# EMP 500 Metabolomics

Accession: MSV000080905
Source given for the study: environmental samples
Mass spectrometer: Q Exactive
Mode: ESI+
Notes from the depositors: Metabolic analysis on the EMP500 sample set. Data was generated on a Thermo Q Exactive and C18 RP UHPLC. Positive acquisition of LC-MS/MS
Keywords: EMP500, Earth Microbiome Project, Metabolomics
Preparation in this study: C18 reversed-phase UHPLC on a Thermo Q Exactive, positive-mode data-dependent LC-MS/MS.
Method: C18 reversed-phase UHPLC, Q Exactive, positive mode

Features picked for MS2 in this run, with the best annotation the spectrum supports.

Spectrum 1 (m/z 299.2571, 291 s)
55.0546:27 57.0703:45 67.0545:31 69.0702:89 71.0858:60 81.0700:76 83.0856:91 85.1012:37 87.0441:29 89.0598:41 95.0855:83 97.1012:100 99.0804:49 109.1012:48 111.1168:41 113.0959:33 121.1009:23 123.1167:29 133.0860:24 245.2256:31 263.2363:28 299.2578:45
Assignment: Main product ions: 97.1012 C7H13+, 95.0855 C7H11+, 83.0856 C6H11+, 81.0700 C6H9+, 71.0858 C5H11+, 69.0702 C5H9+. The ion is C18H35O3+. Confidence 1.00.

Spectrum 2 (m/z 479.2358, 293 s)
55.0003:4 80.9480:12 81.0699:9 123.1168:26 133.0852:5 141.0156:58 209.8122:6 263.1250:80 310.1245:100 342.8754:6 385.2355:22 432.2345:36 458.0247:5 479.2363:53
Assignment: Peaks explained: 385.2355 C19H33N2O6+, 310.1245 C13H21NNaO6+, 141.0156 C4H6NaO4+, 123.1168 C9H15+. Ion C22H36N2NaO8+, likely [M+Na]+ of C22H36N2O8; structure open. Confidence 0.90.

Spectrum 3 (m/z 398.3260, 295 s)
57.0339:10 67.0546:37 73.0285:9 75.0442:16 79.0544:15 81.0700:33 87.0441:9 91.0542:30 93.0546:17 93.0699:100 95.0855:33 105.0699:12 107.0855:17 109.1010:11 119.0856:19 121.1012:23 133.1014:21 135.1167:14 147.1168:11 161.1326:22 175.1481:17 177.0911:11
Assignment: Ion C23H44NO4+, likely [M+NH4]+ of C23H40O4; structure open. Confidence 0.94.
Candidates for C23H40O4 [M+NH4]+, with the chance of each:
CCCCCC=CCC=CCC=CCC=CCCC(O)COCC(O)CO, p=0.31
Persin, CCCCCC=CCC=CCCCCCCCC(=O)CC(O)COC(C)=O, p=0.03
not listed, p=0.66

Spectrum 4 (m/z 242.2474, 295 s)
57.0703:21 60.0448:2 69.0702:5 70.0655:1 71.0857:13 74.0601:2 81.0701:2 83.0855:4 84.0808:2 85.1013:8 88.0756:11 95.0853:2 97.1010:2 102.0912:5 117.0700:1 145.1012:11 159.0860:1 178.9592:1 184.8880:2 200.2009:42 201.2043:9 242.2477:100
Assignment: Main product ions: 200.2009 C12H26NO+, 71.0857 C5H11+, 57.0703 C4H9+. Ion C15H32NO+, likely [M+H]+ of C15H31NO; structure open. Likely class: Fatty Acyls. Confidence 0.97.

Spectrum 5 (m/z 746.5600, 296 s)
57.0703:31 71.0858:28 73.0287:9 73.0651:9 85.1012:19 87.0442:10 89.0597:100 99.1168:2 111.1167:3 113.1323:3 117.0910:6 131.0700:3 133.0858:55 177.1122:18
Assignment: Assigned ions: 133.0858 C6H13O3+, 89.0597 C4H9O2+, 71.0858 C5H11+, 57.0703 C4H9+. Ion C37H80NO13+, likely [M+NH4]+ of C37H76O13; structure open. Confidence 0.97.
Candidates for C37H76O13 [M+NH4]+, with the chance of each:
CCCCCCCCCCCCCOCCOCCOCCOCCOCCOCCOCCOCCOCCOCCOCCOCCO, p=0.30
CC(C)CCCCCCCCCCOCCOCCOCCOCCOCCOCCOCCOCCOCCOCCOCCOCCO, p=0.06
not listed, p=0.64

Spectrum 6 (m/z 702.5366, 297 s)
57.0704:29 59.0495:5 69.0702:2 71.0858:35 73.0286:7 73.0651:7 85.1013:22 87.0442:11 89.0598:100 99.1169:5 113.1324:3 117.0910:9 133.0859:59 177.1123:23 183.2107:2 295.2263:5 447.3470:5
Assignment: Fragments: 133.0859 C6H13O3+, 89.0598 C4H9O2+, 71.0858 C5H11+, 57.0704 C4H9+. Ion C35H76NO12+, likely [M+NH4]+ of C35H72O12; structure open. Confidence 0.95.
Candidates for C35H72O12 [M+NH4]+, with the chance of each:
CCCCCCCCCCCCCOCCOCCOCCOCCOCCOCCOCCOCCOCCOCCOCCO, p=0.30
CC(C)CCCCCCCCCCOCCOCCOCCOCCOCCOCCOCCOCCOCCOCCOCCO, p=0.08
not listed, p=0.62

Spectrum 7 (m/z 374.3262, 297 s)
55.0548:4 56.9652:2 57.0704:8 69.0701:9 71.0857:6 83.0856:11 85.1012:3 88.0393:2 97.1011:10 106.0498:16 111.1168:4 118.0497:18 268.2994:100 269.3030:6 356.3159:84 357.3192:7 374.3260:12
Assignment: Main product ions: 356.3159 C21H42NO3+, 268.2994 C18H38N+, 118.0497 C4H8NO3+, 106.0498 C3H8NO3+, 97.1011 C7H13+, 83.0856 C6H11+. Ion C21H44NO4+, likely [M+H]+ of C21H43NO4; structure open. Confidence 0.99.

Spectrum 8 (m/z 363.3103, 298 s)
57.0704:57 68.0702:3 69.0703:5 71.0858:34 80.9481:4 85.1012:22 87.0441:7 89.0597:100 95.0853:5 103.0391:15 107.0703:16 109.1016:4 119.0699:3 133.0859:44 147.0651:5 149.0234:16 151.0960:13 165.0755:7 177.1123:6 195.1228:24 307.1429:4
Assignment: Assigned ions: 71.0858 C5H11+, 57.0704 C4H9+. C20H42O5, [M+H]+: 3,6,9,12-Tetraoxatetracosan-1-ol or an isomer (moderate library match). CCCCCCCCCCCCOCCOCCOCCOCCO Chain isomers are possible.

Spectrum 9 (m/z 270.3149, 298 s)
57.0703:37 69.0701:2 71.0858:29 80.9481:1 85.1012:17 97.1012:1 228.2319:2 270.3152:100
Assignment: Assigned ions: 85.1012 C6H13+, 71.0858 C5H11+, 57.0703 C4H9+. The ion is C18H40N+. Likely class: Organonitrogen compounds. Confidence 1.00.

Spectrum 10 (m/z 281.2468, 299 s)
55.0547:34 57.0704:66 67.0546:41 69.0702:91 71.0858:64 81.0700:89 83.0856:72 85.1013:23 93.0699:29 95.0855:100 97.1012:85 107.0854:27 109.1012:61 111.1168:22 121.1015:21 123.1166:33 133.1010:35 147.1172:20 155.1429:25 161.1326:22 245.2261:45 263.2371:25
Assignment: Peaks explained: 95.0855 C7H11+, 81.0700 C6H9+, 69.0702 C5H9+. The ion is C18H33O2+. Likely class: Fatty Acyls. Confidence 1.00.

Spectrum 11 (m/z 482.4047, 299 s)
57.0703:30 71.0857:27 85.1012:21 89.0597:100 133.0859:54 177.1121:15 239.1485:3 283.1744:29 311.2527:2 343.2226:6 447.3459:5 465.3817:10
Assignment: Peaks explained: 283.1744 C12H27O7+, 85.1012 C6H13+, 71.0857 C5H11+, 57.0703 C4H9+. Ion C25H56NO7+, likely [M+NH4]+ of C25H52O7; structure open. Confidence 0.99.
Candidates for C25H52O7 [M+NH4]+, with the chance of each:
CCCCCCCCCCCCCOCCOCCOCCOCCOCCOCCO, p=0.30
CC(C)CCCCCCCCCCOCCOCCOCCOCCOCCOCCO, p=0.11
not listed, p=0.59

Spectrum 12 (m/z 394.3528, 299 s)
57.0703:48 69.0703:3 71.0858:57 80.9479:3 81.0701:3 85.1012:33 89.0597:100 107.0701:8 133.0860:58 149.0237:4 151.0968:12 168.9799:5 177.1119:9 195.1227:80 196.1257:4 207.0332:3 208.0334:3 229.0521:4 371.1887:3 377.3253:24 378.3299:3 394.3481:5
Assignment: Fragments: 195.1227 C8H19O5+, 85.1012 C6H13+, 71.0858 C5H11+, 57.0703 C4H9+. Ion C21H48NO5+, likely [M+NH4]+ of C21H44O5; structure open. Confidence 0.98.
Candidates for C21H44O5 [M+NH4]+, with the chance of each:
2-[2-[2-(2-tridecoxyethoxy)ethoxy]ethoxy]ethanol, CCCCCCCCCCCCCOCCOCCOCCOCCO, p=0.30
2-[2-[2-[2-(11-methyldodecoxy)ethoxy]ethoxy]ethoxy]ethanol, CC(C)CCCCCCCCCCOCCOCCOCCOCCO, p=0.05
not listed, p=0.65

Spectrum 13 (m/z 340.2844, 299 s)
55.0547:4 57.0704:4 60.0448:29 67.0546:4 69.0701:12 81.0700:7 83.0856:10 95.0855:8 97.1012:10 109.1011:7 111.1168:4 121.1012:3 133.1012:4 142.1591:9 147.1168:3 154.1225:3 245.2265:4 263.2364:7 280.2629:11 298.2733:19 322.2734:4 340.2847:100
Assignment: Assigned ions: 298.2733 C18H36NO2+, 280.2629 C18H34NO+, 97.1012 C7H13+, 83.0856 C6H11+, 69.0701 C5H9+, 60.0448 C2H6NO+. The ion is C20H38NO3+. Confidence 1.00.

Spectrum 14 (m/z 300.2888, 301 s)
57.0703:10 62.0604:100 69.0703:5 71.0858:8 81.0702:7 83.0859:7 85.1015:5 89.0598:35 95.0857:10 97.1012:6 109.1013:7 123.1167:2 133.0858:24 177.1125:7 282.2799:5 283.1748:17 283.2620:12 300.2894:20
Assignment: Neutral losses: H3N (ammonia) to 283.2620. [M+H]+ of Palmitoylethanolamide (C18H37NO2); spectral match. CCCCCCCCCCCCCCCC(=O)NCCO Branching and double-bond position are not determined by this spectrum.

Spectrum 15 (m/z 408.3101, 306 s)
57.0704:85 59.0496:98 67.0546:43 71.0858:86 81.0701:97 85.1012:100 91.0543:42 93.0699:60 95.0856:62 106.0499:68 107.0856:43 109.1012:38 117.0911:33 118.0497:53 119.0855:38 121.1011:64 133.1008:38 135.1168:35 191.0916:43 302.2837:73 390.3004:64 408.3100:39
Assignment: Main product ions: 85.1012 C6H13+, 81.0701 C6H9+, 71.0858 C5H11+, 59.0496 C3H7O+. The ion is C24H42NO4+. Confidence 1.00.

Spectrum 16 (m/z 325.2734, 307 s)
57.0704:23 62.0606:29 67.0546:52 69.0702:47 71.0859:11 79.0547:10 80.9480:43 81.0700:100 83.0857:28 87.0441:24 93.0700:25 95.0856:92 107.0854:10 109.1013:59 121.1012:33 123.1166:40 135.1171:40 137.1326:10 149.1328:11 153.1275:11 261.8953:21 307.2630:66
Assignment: Fragments: 307.2630 C20H35O2+, 95.0856 C7H11+, 81.0700 C6H9+. The ion is C20H37O3+. Confidence 0.99.

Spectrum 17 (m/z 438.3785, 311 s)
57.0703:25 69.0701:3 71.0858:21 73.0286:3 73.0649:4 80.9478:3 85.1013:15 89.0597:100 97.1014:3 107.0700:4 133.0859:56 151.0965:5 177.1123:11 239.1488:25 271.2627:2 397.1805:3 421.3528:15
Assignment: Fragment formulas: 239.1488 C10H23O6+, 85.1013 C6H13+, 71.0858 C5H11+, 57.0703 C4H9+. Ion C23H52NO6+, likely [M+NH4]+ of C23H48O6; structure open. Confidence 0.99.
Candidates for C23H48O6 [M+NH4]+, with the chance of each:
2-[2-[2-[2-(2-tridecoxyethoxy)ethoxy]ethoxy]ethoxy]ethanol, CCCCCCCCCCCCCOCCOCCOCCOCCOCCO, p=0.30
not listed, p=0.70

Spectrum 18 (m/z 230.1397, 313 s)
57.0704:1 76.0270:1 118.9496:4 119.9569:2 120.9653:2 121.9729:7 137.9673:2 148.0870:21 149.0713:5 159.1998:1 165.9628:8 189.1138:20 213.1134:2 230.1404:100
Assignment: Fragment formulas: 213.1134 C12H13N4+, 189.1138 C10H13N4+, 148.0870 C8H10N3+. The ion is C12H16N5+. Confidence 0.94.

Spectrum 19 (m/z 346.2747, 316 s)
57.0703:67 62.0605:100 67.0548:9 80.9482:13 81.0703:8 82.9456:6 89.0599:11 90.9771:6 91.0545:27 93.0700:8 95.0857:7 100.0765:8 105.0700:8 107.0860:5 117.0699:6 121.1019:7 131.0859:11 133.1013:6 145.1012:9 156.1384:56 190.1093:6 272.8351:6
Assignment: Assigned ions: 156.1384 C9H18NO+, 91.0545 C7H7+, 62.0605 C2H8NO+, 57.0703 C4H9+. NAE 20:5, C22H35NO2, [M+H]+; N-acylethanolamine by its class-specific fragments.

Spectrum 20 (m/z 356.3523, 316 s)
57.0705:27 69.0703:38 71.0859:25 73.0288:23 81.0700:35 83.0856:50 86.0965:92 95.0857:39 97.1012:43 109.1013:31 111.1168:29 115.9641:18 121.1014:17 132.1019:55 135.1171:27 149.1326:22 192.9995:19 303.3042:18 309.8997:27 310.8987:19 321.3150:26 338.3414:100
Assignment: Assigned ions: 338.3414 C22H44NO+, 132.1019 C6H14NO2+, 86.0965 C5H12N+. Ion C22H46NO2+, likely [M+H]+ of C22H45NO2; structure open. Confidence 0.70.

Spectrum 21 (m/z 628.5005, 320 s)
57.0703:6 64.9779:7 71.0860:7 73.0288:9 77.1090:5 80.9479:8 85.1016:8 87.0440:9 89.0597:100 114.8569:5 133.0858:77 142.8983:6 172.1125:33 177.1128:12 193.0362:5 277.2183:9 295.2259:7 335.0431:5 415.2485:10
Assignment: Peaks explained: 172.1125 C12H14N+, 133.0858 C6H13O3+, 89.0597 C4H9O2+. The ion is C32H70NO10+. Confidence 0.96.

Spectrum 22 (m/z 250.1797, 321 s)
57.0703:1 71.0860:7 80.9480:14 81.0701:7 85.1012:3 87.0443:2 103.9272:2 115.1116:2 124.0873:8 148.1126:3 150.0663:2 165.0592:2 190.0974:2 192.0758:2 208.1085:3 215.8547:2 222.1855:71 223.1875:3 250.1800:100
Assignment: Main product ions: 222.1855 C14H24NO+, 85.1012 C6H13+, 81.0701 C6H9+, 71.0860 C5H11+. Ion C15H24NO2+, likely [M+H]+ of C15H23NO2; structure open. Confidence 0.94.
Candidates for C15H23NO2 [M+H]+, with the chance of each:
5-nonylpyridine-2-carboxylic acid, CCCCCCCCCc1ccc(C(=O)O)nc1, p=0.18
not listed, p=0.82

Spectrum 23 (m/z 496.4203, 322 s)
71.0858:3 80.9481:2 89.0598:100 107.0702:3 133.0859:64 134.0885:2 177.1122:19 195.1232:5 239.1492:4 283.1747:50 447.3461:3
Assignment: Fragments: 283.1747 C12H27O7+, 239.1492 C10H23O6+, 195.1232 C8H19O5+. Ion C26H58NO7+, likely [M+NH4]+ of C26H54O7; structure open. Confidence 0.92.
Candidates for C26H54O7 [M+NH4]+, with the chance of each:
3,6,9,12,15,18-Hexaoxadotriacontan-1-ol, CCCCCCCCCCCCCCOCCOCCOCCOCCOCCOCCO, p=0.30
CCCCCCCCCCCCC(C)OCCOCCOCCOCCOCCOCCO (in silico), p=0.07
not listed, p=0.63

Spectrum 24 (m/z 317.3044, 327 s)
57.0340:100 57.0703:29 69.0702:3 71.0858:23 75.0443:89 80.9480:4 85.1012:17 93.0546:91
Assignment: Assigned ions: 93.0546 C3H9O3+, 75.0443 C3H7O2+, 57.0340 C3H5O+. Level 3: C19H40O3 | [M+H]+ | MG O-16:0 or isomer. Branching and the place of the chain on the backbone are not determined.

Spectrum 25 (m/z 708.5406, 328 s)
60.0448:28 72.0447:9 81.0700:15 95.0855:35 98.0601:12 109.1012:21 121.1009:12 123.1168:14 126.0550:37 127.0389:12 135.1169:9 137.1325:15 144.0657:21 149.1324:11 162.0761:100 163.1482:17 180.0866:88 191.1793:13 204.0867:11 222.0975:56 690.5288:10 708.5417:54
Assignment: Fragments: 222.0975 C8H16NO6+, 180.0866 C6H14NO5+, 162.0761 C6H12NO4+. Tentative: Bacteriohopanetetrol carbapseudopentose ether (C41H73NO8, [M+H]+), C12(C)CCCC(C)(C)C1CCC1(C)C2CCC2C3(C)CCC(C(C)CCC(O)C(O)C(O)COC4C(N)C(O)C(O)C4(O)CO)C3CCC21C, or a close isomer.
